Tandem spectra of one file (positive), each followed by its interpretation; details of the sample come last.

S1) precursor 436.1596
71.0127, 35
73.0282, 54 "C3H5O2+"
85.0283, 202 "C4H5O2+"
95.0126, 76 "C5H3O2+"
105.0699, 127 "C8H9+"
107.0491, 706 "C7H7O+"
113.0232, 84 "C5H5O3+"
123.0439, 940 "C7H7O2+"
131.0338, 65 "C5H7O4+"
133.0647, 698 "C9H9O+"
141.0181, 178 "C6H5O4+"
147.0440, 137 "C9H7O2+"
149.0596, 51 "C9H9O2+"
159.0288, 82 "C6H7O5+"
165.0543, 48 "C9H9O3+"
188.0460, 52
243.1012, 999 "C15H15O3+"
255.1011, 44 "C16H15O3+"
267.1011, 83 "C17H15O3+"
308.1038, 166 "C19H16O4+•"
365.1022, 36
383.1117, 141 "C21H19O7+ (2 H2O + NH3 lost)"
-> Ion C21H26NO9+, likely [M+NH4]+ of C21H22O9; structure open. Likely class: Isoflavonoids. It comes off at 264 s.
Ranked candidates for C21H22O9 [M+NH4]+: Equol 7-O-glucuronide, O=C(O)C1OC(Oc2ccc3c(c2)OCC(c2ccc(O)cc2)C3)C(O)C(O)C1O, p=27% | Equol 4'-O-glucuronide, O=C(O)C1OC(Oc2ccc(C3COc4cc(O)ccc4C3)cc2)C(O)C(O)C1O, p=9% | something else, p=64%

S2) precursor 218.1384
55.0180, 45 "C3H3O+"
55.0545, 515 "C4H7+"
67.0542, 72 "C5H7+"
69.0698, 75 "C5H9+"
76.0392, 999 "C2H6NO2+"
79.0541, 57 "C6H7+"
81.0696, 71 "C6H9+"
83.0491, 28
83.0854, 129 "C6H11+"
97.1011, 442 "C7H13+"
104.0482, 21
107.0854, 56 "C8H11+"
125.0959, 284 "C8H13O+ (C2H7NO3 lost)"
128.9507, 34
146.9618, 36
153.9364, 40
154.1226, 33
171.9469, 34
176.9715, 28
194.9826, 52
200.1277, 238 "C10H18NO3+ (H2O lost)"
218.1384, 46 "C10H20NO4+ precursor"
-> Composition C10H20NO4+; not identified further. Likely class: Carboxylic acids and derivatives. It comes off at 271 s.

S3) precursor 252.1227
59.0493, 999 "C3H7O+"
60.0526, 98
79.0542, 97 "C6H7+"
91.0541, 109 "C7H7+"
93.0698, 573 "C7H9+"
95.0489, 79 "C6H7O+"
95.0854, 118 "C7H11+"
105.0697, 83 "C8H9+"
107.0855, 229 "C8H11+"
110.0599, 191 "C6H8NO+"
112.0756, 424 "C6H10NO+"
117.0910, 140 "C6H13O2+"
121.0646, 85 "C8H9O+"
121.1011, 422 "C9H13+"
122.0599, 229 "C7H8NO+"
149.0957, 190 "C10H13O+"
150.0910, 86 "C9H12NO+"
177.0907, 86 "C11H13O2+ (C2H5NO2 lost)"
178.1225, 832 "C11H16NO+ (C2H2O3 lost)"
206.1174, 430 "C12H16NO2+ (CH2O2 lost)"
224.1279, 378 "C12H18NO3+ (CO lost)"
252.1224, 77 "C13H18NO4+ precursor"
-> Composition C13H18NO4+; not identified further. It comes off at 270 s.

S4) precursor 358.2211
58.9952, 65
60.0809, 212 "C3H10N+"
67.0543, 56 "C5H7+"
76.0215, 116
79.0541, 85 "C6H7+"
81.0698, 102 "C6H9+"
84.0443, 127 "C4H6NO+"
85.0283, 999 "C4H5O2+"
93.0697, 96 "C7H9+"
95.0854, 75 "C7H11+"
105.0698, 75 "C8H9+"
107.0852, 55 "C8H11+"
109.1010, 99 "C8H13+"
116.0164, 134
119.0857, 53 "C9H11+"
133.1008, 82 "C10H13+"
144.0114, 89
144.1017, 77 "C7H14NO2+"
162.0217, 252
253.1429, 69 "C14H21O4+"
320.6662, 55
358.2215, 401 "C18H32NO6+ precursor"
-> Level 3: CAR 11:2;O2 | C18H31NO6 | [M+H]+. It comes off at 267 s.

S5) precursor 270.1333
79.0542, 180 "C6H7+"
91.0544, 132 "C7H7+"
93.0699, 838 "C7H9+"
95.0494, 206 "C6H7O+"
95.0855, 132 "C7H11+"
107.0854, 500 "C8H11+"
110.0599, 144 "C6H8NO+"
112.0757, 222 "C6H10NO+"
121.0649, 177 "C8H9O+"
121.1012, 911 "C9H13+"
122.0601, 138 "C7H8NO+"
131.0858, 170 "C10H11+"
135.0806, 126 "C9H11O+"
149.0962, 878 "C10H13O+"
177.0909, 458 "C11H13O2+ (C2H7NO3 lost)"
178.1223, 819 "C11H16NO+ (C2H4O4 lost)"
195.1020, 149 "C11H15O3+ (C2H5NO2 lost)"
196.0970, 138 "C10H14NO3+ (C3H6O2 lost)"
206.1171, 522 "C12H16NO2+ (CH2O2 + H2O lost)"
213.1118, 461 "C11H17O4+ (C2H3NO lost)"
224.1278, 999 "C12H18NO3+ (CH2O2 lost)"
252.1225, 691 "C13H18NO4+ (H2O lost)"
-> Ion C13H20NO5+, likely [M+H]+ of C13H19NO5; structure open. Likely class: Carboxylic acids and derivatives. It comes off at 271 s.

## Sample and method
Organism or sample type: Mus musculus
Instrument: Q Exactive
Preparation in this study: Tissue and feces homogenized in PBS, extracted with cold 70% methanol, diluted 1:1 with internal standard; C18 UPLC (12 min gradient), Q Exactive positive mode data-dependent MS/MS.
Extract: 70% methanol
Material: gallbladder
Genotype: Baat knockout
Dataset: BAAT knockout mouse metabolome
